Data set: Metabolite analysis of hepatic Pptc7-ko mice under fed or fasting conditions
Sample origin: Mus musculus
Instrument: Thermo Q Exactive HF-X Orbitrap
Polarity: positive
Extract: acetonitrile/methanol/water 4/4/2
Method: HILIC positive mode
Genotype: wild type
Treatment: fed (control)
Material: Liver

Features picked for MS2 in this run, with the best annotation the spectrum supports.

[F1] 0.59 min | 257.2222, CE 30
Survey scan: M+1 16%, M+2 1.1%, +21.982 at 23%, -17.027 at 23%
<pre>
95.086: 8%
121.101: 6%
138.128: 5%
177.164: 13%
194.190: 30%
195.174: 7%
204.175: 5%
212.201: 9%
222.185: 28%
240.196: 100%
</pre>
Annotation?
Likely formula C14H28N2O2 ([M+H]+, ion C14H29N2O2+). Likely class: Fatty Acyls.
Peak formulas, by exact mass: 240.196: C14H26NO2+ (NH3 lost) | 222.185: C14H24NO+ (H2O + NH3 lost) | 212.201: C13H26NO+ (CH3NO lost) | 204.175: C14H22N+ (2 H2O + NH3 lost) | 195.174: C13H23O+ (CH6N2O lost) | 194.190: C13H24N+ (CH5NO2 lost) | 177.164: C13H21+ (CH8N2O2 lost) | 138.128: C9H16N+ | 121.101: C9H13+ | 95.086: C7H11+
Chance of each structure: 44% tetradecanediamide, NC(=O)CCCCCCCCCCCCC(N)=O as [M+H]+ | 7% 13-cyanotridecanoic acid, N#CCCCCCCCCCCCCC(=O)O as [M+NH4]+ | 49% not listed

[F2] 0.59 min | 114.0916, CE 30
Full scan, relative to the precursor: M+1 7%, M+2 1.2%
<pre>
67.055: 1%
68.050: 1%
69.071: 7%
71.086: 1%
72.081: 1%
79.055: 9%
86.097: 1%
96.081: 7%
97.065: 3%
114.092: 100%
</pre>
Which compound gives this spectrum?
Composition C6H12NO+; not identified further.
Peak formulas, by exact mass: 114.092: C6H12NO+ (precursor) | 97.065: C6H9O+ (NH3 lost) | 96.081: C6H10N+ (H2O lost) | 86.097: C5H12N+ (CO lost) | 79.055: C6H7+ (H2O + NH3 lost) | 72.081: C4H10N+ (C2H2O lost) | 71.086: C5H11+ (HNCO lost) | 69.071: C5H9+ (CH3NO lost) | 68.050: C4H6N+ (C2H6O lost) | 67.055: C5H7+ (CH5NO lost)

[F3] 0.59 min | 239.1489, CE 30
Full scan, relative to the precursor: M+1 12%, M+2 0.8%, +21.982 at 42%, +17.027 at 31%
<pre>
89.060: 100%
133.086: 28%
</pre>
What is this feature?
Composition C10H23O6+; not identified further. Likely class: Organooxygen compounds. Possibly formed in the source.
Peak formulas, by exact mass: 133.086: C6H13O3+ | 89.060: C4H9O2+

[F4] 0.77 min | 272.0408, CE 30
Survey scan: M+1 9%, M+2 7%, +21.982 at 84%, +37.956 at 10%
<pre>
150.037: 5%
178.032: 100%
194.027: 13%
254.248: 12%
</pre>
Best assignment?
Level 4: C11H13NO3S2 | [M+H]+.
Peak formulas, by exact mass: 194.027: C9H8NO2S+ (C2H6OS lost) | 178.032: C9H8NOS+ (C2H6O2S lost) | 150.037: C8H8NS+

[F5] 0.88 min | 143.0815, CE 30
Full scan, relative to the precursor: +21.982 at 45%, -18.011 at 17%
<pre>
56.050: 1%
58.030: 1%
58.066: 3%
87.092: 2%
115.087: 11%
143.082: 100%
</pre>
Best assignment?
Likely formula C6H10N2O2 ([M+H]+, ion C6H11N2O2+).
Peak formulas, by exact mass: 143.082: C6H11N2O2+ (precursor) | 115.087: C5H11N2O+ (CO lost) | 87.092: C4H11N2+ (C2O2 lost) | 58.066: C3H8N+ (C3H3NO2 lost) | 58.030: C2H4NO+ (C4H7NO lost) | 56.050: C3H6N+ (C3H5NO2 lost)

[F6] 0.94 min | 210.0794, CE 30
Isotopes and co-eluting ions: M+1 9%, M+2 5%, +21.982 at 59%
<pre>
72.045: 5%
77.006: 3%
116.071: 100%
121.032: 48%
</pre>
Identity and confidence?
Likely formula C7H15NO4S ([M+H]+, ion C7H16NO4S+).
Peak formulas, by exact mass: 121.032: C4H9O2S+ (C3H7NO2 lost) | 116.071: C5H10NO2+ (C2H6O2S lost) | 72.045: C3H6NO+

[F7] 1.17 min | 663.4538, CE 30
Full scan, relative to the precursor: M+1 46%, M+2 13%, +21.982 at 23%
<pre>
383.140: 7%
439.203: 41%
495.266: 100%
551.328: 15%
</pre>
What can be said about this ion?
Unassigned.

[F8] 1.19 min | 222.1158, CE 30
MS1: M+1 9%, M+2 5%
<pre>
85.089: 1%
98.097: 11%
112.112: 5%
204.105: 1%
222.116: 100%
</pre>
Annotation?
Likely formula C9H19NO3S ([M+H]+, ion C9H20NO3S+).
Peak formulas, by exact mass: 222.116: C9H20NO3S+ (precursor) | 204.105: C9H18NO2S+ (H2O lost) | 112.112: C7H14N+ | 98.097: C6H12N+
Chance of each structure for C9H19NO3S [M+H]+: 14% C[N+]1(CCCS(=O)(=O)[O-])CCCCC1 | 14% 2-(2-piperidin-1-ylethylsulfonyl)ethanol, O=S(=O)(CCO)CCN1CCCCC1 | 72% not listed
